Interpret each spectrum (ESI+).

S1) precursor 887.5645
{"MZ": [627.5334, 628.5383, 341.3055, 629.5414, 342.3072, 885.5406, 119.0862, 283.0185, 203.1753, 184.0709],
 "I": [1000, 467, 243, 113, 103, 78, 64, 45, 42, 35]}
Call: Assigned ions: 341.3055 C21H41O3+, 119.0862 C9H11+. Likely formula C47H83O13P ([M+H]+, ion C47H84O13P+). Class: Glycerophospholipids. Observed at 13.1 min.

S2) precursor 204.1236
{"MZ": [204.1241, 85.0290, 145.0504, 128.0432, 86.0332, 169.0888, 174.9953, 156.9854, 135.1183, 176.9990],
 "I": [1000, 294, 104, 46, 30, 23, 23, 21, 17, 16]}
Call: Fragment formulas: 145.0504 C6H9O4+, 85.0290 C4H5O2+. The ion is C9H18NO4+. Observed at 0.4 min.

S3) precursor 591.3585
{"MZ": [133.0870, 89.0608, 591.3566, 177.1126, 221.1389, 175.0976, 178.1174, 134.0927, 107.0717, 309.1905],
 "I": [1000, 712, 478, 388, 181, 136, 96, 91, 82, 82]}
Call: Assigned ions: 221.1389 C10H21O5+, 177.1126 C8H17O4+, 133.0870 C6H13O3+, 89.0608 C4H9O2+. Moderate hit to HO-PEG13-OH, OCCOCCOCCOCCOCCOCCOCCOCCOCCOCCOCCOCCOCCO; C26H54O14 as [M+H]+. The formula is firmer than the structure. Observed at 4.4 min.

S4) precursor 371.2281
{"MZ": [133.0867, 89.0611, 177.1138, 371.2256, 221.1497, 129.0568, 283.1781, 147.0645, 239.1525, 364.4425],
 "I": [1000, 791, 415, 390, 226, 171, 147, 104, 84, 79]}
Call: Main product ions: 177.1138 C8H17O4+, 133.0867 C6H13O3+, 89.0611 C4H9O2+. The ion is C16H35O9+. Observed at 3.8 min.

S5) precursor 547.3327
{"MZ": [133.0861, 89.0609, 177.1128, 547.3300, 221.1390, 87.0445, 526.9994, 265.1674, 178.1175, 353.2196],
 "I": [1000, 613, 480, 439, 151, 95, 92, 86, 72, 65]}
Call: Fragments: 177.1128 C8H17O4+, 133.0861 C6H13O3+, 89.0609 C4H9O2+. The ion is C24H51O13+. Class: Organooxygen compounds. Observed at 4.3 min.

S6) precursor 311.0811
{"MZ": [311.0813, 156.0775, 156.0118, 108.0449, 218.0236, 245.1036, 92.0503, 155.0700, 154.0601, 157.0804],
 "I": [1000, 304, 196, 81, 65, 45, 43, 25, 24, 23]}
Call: Fragment formulas: 156.0775 C6H10N3O2+, 156.0118 C6H6NO2S+, 108.0449 C6H6NO+. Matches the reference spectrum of Sulfadimethoxine. Formula C12H14N4O4S, ion [M+H]+, structure COc1cc(NS(=O)(=O)c2ccc(N)cc2)nc(OC)n1. Alternative with the same formula: Sulfadoxine (COc1ncnc(NS(=O)(=O)c2ccc(N)cc2)c1OC). Belongs to Benzene and substituted derivatives. Observed at 5.0 min.

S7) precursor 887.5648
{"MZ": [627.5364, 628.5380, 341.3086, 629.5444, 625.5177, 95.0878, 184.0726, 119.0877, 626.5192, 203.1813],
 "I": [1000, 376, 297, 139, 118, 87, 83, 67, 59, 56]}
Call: Fragment formulas: 627.5364 C41H71O4+, 341.3086 C21H41O3+, 203.1813 C15H23+. Likely formula C47H83O13P ([M+H]+, ion C47H84O13P+). Class: Glycerophospholipids. Observed at 11.3 min.

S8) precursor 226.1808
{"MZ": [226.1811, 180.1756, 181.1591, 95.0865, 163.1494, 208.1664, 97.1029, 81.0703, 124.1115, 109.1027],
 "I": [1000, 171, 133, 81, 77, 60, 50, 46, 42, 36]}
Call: Fragment formulas: 181.1591 C12H21O+, 180.1756 C12H22N+, 95.0865 C7H11+. The ion is C13H24NO2+. Observed at 5.9 min.

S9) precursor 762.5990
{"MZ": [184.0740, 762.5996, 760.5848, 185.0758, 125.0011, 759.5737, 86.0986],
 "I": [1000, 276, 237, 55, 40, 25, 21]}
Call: Level 3: PC 34:0 | C42H84NO8P | [M+H]+. Only the total of carbons and double bonds is known. Observed at 12.6 min.

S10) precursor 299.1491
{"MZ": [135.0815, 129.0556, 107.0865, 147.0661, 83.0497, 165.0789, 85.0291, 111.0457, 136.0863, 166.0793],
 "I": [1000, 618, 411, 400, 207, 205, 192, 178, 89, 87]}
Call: Peaks explained: 147.0661 C6H11O4+, 135.0815 C9H11O+, 129.0556 C6H9O3+, 107.0865 C8H11+, 85.0291 C4H5O2+, 83.0497 C5H7O+. Likely formula C15H22O6 ([M+H]+, ion C15H23O6+). Observed at 4.4 min.
Possible structures for C15H22O6 [M+H]+ (probability): Cc1ccc(C2OCC(O)C(C(O)C(O)CO)O2)cc1C (17%); Cc1ccc(C2OC(CO)C(O)C(C(O)CO)O2)cc1C (8%); Cc1ccc(C2OCC(O)C(C(O)C(O)CO)O2)c(C)c1 (6%); other (69%)

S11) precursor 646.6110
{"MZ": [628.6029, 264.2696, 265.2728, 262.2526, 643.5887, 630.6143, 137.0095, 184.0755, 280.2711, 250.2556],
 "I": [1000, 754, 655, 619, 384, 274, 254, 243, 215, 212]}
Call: Assigned ions: 264.2696 C18H34N+, 250.2556 C17H32N+. [M+H]+ of Cer 42:3;O2, C42H79NO3 (rule-based lipid annotation). Sum composition; the individual chains are not resolved. Observed at 11.6 min.

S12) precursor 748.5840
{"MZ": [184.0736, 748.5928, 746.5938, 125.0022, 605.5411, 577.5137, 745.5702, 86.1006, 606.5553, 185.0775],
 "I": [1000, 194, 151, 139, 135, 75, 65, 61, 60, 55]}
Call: Fragments are those of a phosphatidylcholine. Mass fits PC 33:0, C41H82NO8P, as [M+H]+. Observed at 12.2 min.

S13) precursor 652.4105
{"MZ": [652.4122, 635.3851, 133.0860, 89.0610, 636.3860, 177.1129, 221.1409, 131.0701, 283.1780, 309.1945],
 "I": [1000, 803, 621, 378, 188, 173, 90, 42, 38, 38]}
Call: Main product ions: 635.3851 C28H59O15+, 133.0860 C6H13O3+. The ion is C28H62NO15+. Class: Organooxygen compounds. Observed at 4.5 min.

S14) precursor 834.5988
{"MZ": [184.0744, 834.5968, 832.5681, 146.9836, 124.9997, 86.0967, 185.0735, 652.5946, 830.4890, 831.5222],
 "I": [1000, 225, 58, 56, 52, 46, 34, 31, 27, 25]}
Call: Peaks explained: 184.0744 C5H15NO4P+, 124.9997 C2H6O4P+, 86.0967 C5H12N+. Likely formula C48H84NO8P ([M+H]+, ion C48H85NO8P+). Class: Glycerophospholipids. Observed at 11.6 min.

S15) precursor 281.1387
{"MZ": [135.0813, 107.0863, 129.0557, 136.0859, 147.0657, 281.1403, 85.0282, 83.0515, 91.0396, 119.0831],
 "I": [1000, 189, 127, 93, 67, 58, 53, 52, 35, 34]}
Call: Peaks explained: 147.0657 C6H11O4+, 135.0813 C9H11O+, 129.0557 C6H9O3+, 107.0863 C8H11+, 85.0282 C4H5O2+. The ion is C15H21O5+. Observed at 7.5 min.
Possible structures for C15H22O6 [M+H-H2O]+ (probability): Cc1ccc(C2OC(CO)C(O)C(C(O)CO)O2)cc1C (9%); Cc1ccc(C2OCC(O)C(C(O)C(O)CO)O2)c(C)c1 (5%); other (86%)

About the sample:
Sample origin: Mus musculus
Acquired on: maXis 4G
Preparation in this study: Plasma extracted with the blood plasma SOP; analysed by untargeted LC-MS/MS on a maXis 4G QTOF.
Group: specific-pathogen-free mouse
Data set: Nobel twin study blood plasma
